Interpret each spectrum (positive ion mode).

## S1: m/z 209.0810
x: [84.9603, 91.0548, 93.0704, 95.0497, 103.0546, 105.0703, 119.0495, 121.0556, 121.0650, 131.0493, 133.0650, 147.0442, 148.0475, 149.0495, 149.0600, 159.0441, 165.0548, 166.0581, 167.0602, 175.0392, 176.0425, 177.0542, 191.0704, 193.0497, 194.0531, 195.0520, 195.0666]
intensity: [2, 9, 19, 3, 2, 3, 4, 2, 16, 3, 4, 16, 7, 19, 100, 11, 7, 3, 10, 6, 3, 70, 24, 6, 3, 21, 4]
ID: The ion is C11H13O4+. It comes off at 3.7 min.

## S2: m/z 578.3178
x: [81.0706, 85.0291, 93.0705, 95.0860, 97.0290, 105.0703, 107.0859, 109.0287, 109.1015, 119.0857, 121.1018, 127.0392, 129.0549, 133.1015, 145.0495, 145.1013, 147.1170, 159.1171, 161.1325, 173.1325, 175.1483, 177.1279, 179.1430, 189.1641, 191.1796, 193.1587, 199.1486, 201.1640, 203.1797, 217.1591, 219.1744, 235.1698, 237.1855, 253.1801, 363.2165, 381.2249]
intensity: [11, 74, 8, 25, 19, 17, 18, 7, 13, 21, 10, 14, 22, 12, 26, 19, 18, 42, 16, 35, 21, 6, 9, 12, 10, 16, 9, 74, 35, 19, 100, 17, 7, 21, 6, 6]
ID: Likely formula C27H44O12 ([M+NH4]+, ion C27H48NO12+). It comes off at 3.7 min.

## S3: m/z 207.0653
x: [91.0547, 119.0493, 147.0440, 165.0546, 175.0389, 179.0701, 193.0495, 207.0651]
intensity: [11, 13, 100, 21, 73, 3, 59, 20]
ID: The ion is C11H11O4+. It comes off at 3.7 min.

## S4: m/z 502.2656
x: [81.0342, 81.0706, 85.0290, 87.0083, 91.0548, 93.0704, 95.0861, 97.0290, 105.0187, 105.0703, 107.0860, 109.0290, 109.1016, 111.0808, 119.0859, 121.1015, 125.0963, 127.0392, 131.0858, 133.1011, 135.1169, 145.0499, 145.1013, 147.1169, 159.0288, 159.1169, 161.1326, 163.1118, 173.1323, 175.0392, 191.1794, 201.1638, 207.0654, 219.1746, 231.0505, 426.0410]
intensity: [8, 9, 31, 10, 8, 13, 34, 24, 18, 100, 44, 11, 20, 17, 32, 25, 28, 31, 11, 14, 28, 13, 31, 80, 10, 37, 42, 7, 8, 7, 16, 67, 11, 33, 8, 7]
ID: Likely formula C24H36O10 ([M+NH4]+, ion C24H40NO10+). It comes off at 3.7 min.

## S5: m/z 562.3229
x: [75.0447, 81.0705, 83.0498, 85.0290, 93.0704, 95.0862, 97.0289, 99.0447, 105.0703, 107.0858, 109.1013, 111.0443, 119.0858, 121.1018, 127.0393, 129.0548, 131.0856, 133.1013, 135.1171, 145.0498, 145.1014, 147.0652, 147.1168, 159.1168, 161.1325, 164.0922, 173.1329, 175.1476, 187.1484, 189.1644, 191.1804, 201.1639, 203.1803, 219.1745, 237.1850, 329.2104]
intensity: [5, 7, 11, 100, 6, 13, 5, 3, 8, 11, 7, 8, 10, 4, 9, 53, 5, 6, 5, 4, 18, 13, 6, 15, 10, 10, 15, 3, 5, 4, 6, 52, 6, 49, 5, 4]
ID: Peaks explained: 219.1745 C15H23O+, 201.1639 C15H21+, 129.0548 C6H9O3+, 85.0290 C4H5O2+. Likely formula C27H44O11 ([M+NH4]+, ion C27H48NO11+). It comes off at 3.7 min.

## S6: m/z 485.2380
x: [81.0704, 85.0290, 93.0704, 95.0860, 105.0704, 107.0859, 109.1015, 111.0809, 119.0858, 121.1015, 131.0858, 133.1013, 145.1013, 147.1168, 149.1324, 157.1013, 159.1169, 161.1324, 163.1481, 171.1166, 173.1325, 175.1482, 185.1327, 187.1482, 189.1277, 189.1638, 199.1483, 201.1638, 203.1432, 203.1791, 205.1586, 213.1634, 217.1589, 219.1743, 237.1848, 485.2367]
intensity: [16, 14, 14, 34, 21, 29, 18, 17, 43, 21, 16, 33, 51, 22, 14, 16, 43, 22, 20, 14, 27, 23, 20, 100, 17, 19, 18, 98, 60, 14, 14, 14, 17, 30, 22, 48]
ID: The ion is C24H37O10+. Another ion of the same compound would help confirm this. It comes off at 3.7 min.

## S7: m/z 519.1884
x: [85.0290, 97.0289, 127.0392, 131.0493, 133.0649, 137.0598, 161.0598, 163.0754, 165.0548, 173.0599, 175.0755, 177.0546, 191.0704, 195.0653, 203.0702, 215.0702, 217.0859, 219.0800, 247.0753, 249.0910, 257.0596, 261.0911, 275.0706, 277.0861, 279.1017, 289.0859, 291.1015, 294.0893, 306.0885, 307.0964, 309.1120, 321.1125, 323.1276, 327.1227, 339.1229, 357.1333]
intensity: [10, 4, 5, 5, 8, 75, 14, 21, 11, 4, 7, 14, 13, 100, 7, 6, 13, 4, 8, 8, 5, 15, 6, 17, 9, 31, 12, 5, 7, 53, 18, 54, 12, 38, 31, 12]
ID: The ion is C26H31O11+. It comes off at 3.7 min.

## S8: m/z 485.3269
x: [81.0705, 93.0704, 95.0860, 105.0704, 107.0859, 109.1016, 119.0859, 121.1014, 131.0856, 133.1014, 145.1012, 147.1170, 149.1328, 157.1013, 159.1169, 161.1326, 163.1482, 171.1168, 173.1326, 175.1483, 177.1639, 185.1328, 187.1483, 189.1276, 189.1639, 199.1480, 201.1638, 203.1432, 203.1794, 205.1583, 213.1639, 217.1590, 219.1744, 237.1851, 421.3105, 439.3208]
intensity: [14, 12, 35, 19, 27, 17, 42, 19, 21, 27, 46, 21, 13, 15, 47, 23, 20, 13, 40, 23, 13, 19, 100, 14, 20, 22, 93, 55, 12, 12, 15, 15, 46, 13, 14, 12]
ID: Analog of ilexgeninA (CC1CCC2(C(=O)O)CCC3(C)C(=CCC4C5(C)CCC(O)C(C)(C(=O)O)C5CCC43C)C2C1(C)O); mass difference -18.0106, -H2O. That gives C30H45O5+. Most simply water lost: an anhydro form, or an in-source dehydration ion of the same compound, position undetermined. Treat the relationship as a lead only. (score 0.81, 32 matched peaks). It comes off at 3.7 min.

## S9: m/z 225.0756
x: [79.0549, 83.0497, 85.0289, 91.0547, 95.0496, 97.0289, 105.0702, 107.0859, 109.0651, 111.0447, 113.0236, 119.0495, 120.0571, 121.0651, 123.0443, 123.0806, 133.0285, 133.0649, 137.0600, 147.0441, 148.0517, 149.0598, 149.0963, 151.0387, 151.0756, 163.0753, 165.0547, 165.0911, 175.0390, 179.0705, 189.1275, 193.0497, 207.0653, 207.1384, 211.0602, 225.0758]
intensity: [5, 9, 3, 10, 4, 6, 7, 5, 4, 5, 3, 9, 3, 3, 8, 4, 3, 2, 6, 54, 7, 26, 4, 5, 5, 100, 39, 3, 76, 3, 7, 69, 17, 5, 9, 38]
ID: Peaks explained: 193.0497 C10H9O4+, 175.0390 C10H7O3+, 163.0753 C10H11O2+, 147.0441 C9H7O2+. The ion is C11H13O5+. It comes off at 3.7 min.

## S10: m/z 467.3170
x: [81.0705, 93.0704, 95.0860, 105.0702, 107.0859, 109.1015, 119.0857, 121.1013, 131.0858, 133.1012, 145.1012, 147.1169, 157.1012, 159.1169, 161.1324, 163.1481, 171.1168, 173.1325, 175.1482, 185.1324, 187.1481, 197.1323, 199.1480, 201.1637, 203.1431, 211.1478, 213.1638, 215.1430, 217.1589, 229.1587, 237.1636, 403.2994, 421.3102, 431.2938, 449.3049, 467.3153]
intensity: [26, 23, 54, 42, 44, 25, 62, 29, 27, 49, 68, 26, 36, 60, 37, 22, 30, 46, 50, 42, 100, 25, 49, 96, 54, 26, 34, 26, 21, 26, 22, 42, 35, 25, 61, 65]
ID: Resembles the [M+H-H2O]+ spectrum of Asiatic Acid (CC1CCC2(C(=O)O)CCC3(C)C(=CCC4C5(C)CC(O)C(O)C(C)(CO)C5CCC43C)C2C1C, m/z 471.3469); the precursor differs by -H4. Ion formula C30H43O4+. The link is tentative. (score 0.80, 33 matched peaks). It comes off at 3.8 min.

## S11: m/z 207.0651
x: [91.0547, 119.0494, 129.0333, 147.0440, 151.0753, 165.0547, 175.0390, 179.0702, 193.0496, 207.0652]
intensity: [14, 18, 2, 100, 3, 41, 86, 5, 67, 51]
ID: Main product ions: 193.0496 C10H9O4+, 175.0390 C10H7O3+, 165.0547 C9H9O3+, 147.0440 C9H7O2+. The ion is C11H11O4+. It comes off at 3.8 min.

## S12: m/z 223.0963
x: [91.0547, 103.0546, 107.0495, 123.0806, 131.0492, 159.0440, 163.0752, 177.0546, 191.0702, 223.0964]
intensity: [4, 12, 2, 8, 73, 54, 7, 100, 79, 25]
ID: Fragments: 191.0702 C11H11O3+, 177.0546 C10H9O3+, 159.0440 C10H7O2+, 131.0492 C9H7O+. Likely formula C12H14O4 ([M+H]+, ion C12H15O4+). It comes off at 3.8 min.
Possible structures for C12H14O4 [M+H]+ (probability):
- 0.06 dimethyl 2-benzylpropanedioate, COC(=O)C(Cc1ccccc1)C(=O)OC
- 0.04 dimethyl 3,3a,6,6a-tetrahydropentalene-1,4-dicarboxylate, COC(=O)C1=CCC2C(C(=O)OC)=CCC12
- 0.90 other

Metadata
Sample origin: Stachytarpheta cayennensis
Instrument: Q Exactive
Extract: methanol-water (4:1)
Method: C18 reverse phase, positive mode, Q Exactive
Material: plant
Latitude and longitude as deposited: 21.63 N, 158.04 W
Data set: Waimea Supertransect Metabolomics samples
